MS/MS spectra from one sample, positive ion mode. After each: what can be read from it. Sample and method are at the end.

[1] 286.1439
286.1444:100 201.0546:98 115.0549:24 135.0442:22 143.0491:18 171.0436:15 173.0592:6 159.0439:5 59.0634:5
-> Piperine, C17H19NO3, [M+H]+, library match (level 2). SMILES O=C(C=CC=Cc1ccc2c(c1)OCO2)N1CCCCC1. Belongs to Alkaloids and derivatives. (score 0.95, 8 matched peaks). Observed at 32 s.
Peak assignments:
115.0549: C9H7+ (C8H13NO3 lost)
135.0442: C8H7O2+ (C9H13NO lost)
143.0491: C10H7O+ (C7H13NO2 lost)
159.0439: C10H7O2+ (C7H13NO lost)
171.0436: C11H7O2+ (C6H13NO lost)
173.0592: C11H9O2+ (*C=CC=Cc1ccc2c(c1)OCO2)
201.0546: C12H9O3+ (*C(=O)C=CC=Cc1ccc2c(c1)OCO2)
286.1444: precursor

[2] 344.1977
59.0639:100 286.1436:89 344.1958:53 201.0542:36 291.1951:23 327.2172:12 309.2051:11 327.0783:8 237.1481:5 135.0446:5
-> Unassigned. Observed at 35 s.

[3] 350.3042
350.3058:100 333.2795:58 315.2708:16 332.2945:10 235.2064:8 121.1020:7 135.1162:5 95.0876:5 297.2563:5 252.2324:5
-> Composition C22H40NO2+; not identified further. (p = 1.00). Observed at 52 s.
Chance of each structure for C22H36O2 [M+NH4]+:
Ganaxolone, CC(=O)C1CCC2C3CCC4CC(C)(O)CCC4(C)C3CCC12C, p=0.22
something else, p=0.78
Peak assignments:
121.1020: C9H13+
135.1162: C10H15+
235.2064: C16H27O+ (C6H13NO lost)
252.2324: C16H30NO+ (C6H10O lost)
297.2563: C22H33+ (2 H2O + NH3 lost)
332.2945: C22H38NO+ (H2O lost)
333.2795: C22H37O2+ (NH3 lost)
350.3058: precursor

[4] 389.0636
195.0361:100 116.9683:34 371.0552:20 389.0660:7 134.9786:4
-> Unknown. Observed at 52 s.

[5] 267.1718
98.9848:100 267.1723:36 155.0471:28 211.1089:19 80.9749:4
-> [M+H]+ of C12H27O4P: Tributyl phosphate, CCCCOP(=O)(OCCCC)OCCCC. Class: Organic phosphoric acids and derivatives. (p = 0.92). Observed at 65 s.
Chance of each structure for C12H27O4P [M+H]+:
Tributyl phosphate, CCCCOP(=O)(OCCCC)OCCCC, p=0.92
something else, p=0.08
Peak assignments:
98.9848: H4O4P+ (C12H24 lost)
155.0471: C4H12O4P+ (C8H16 lost)
211.1089: C8H20O4P+ (*OP(=O)(OCCCC)OCCCC)
267.1723: precursor

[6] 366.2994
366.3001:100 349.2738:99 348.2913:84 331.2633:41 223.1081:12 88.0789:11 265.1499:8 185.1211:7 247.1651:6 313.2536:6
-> Composition C22H40NO3+; not identified further. (p = 0.99). Observed at 65 s.
Peak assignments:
313.2536: C22H33O+ (2 H2O + NH3 lost)
331.2633: C22H35O2+ (H2O + NH3 lost)
348.2913: C22H38NO2+ (H2O lost)
349.2738: C22H37O3+ (NH3 lost)
366.3001: precursor

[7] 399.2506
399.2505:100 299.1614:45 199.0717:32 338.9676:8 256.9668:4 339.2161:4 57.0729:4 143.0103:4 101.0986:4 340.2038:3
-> [M+H]+ of C18H39O7P: Tri(butoxyethyl)phosphate, CCCCOCCOP(=O)(OCCOCCCC)OCCOCCCC. Class: Organic phosphoric acids and derivatives. (p = 0.94). Observed at 68 s.
Chance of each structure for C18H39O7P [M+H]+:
Tri(butoxyethyl)phosphate, CCCCOCCOP(=O)(OCCOCCCC)OCCOCCCC, p=0.94
something else, p=0.06
Peak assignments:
143.0103: C2H8O5P+
299.1614: C12H28O6P+ (*OP(=O)(OCCOCCCC)OCCOCCCC)
399.2505: precursor

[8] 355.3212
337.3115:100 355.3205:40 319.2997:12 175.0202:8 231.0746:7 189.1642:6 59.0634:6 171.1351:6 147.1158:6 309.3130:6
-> Composition C22H43O3+; not identified further. (p = 0.99). Observed at 72 s.
Peak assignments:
189.1642: C14H21+ (C8H22O3 lost)
319.2997: C22H39O+ (2 H2O lost)
337.3115: C22H41O2+ (H2O lost)
355.3205: precursor

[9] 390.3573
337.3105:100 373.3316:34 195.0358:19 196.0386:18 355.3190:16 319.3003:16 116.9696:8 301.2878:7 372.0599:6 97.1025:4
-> Composition C22H48NO4+; not identified further. (p = 0.93). Observed at 72 s.
Chance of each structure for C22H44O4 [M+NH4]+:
13,14-dihydroxy-docosanoic acid, CCCCCCCCC(O)C(O)CCCCCCCCCCCC(=O)O, p=0.23
3,22-dihydroxybehenic acid, O=C(O)CC(O)CCCCCCCCCCCCCCCCCCCO, p=0.05
9,10-dihydroxydocosanoic acid, CCCCCCCCCCCCC(O)C(O)CCCCCCCC(=O)O, p=0.05
3,5-dihydroxydocosanoic acid, CCCCCCCCCCCCCCCCCC(O)CC(O)CC(=O)O, p=0.04
something else, p=0.63
Peak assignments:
301.2878: C22H37+ (H11NO4 lost)
319.3003: C22H39O+ (H9NO3 lost)
337.3105: C22H41O2+ (2 H2O + NH3 lost)
355.3190: C22H43O3+ (H2O + NH3 lost)
373.3316: C22H45O4+ (NH3 lost)

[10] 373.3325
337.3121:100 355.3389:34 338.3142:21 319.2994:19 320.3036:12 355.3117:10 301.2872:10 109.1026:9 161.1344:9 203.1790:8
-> C22H45O4+; most likely C22H44O4 as [M+H]+. No structure assigned. (p = 0.96). Observed at 75 s.
Chance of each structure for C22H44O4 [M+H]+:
11,14-dihydroxydocosanoic acid, CCCCCCCCC(O)CCC(O)CCCCCCCCCC(=O)O, p=0.27
10,13-dihydroxydocosanoic acid, CCCCCCCCCC(O)CCC(O)CCCCCCCCC(=O)O, p=0.15
12,15-dihydroxydocosanoic acid, CCCCCCCC(O)CCC(O)CCCCCCCCCCC(=O)O, p=0.09
13,14-dihydroxy-docosanoic acid, CCCCCCCCC(O)C(O)CCCCCCCCCCCC(=O)O, p=0.05
something else, p=0.44
Peak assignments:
203.1790: C15H23+ (C7H22O4 lost)
319.2994: C22H39O+ (3 H2O lost)
337.3121: C22H41O2+ (2 H2O lost)

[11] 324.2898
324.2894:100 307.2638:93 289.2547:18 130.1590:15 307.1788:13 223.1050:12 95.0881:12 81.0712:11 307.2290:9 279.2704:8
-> Composition C20H38NO2+; not identified further. (p = 0.99). Observed at 80 s.
Peak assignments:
130.1590: C8H20N+ (C12H18O2 lost)
307.2638: C20H35O2+ (NH3 lost)
324.2894: precursor

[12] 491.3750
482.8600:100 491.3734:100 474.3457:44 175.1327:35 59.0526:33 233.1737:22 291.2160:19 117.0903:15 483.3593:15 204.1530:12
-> Unassigned. Observed at 80 s.

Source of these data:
Sample origin: Homo sapiens
Method: QTOF positive mode
Material: white subcutaneous adipose tissue
Dataset: Metabolomics Workbench ST000662 - GNPS - Lipidomics of hormone-sensitive lipase variants
Tags: Metabolomics Workbench, ST000662, MS analysis
MassIVE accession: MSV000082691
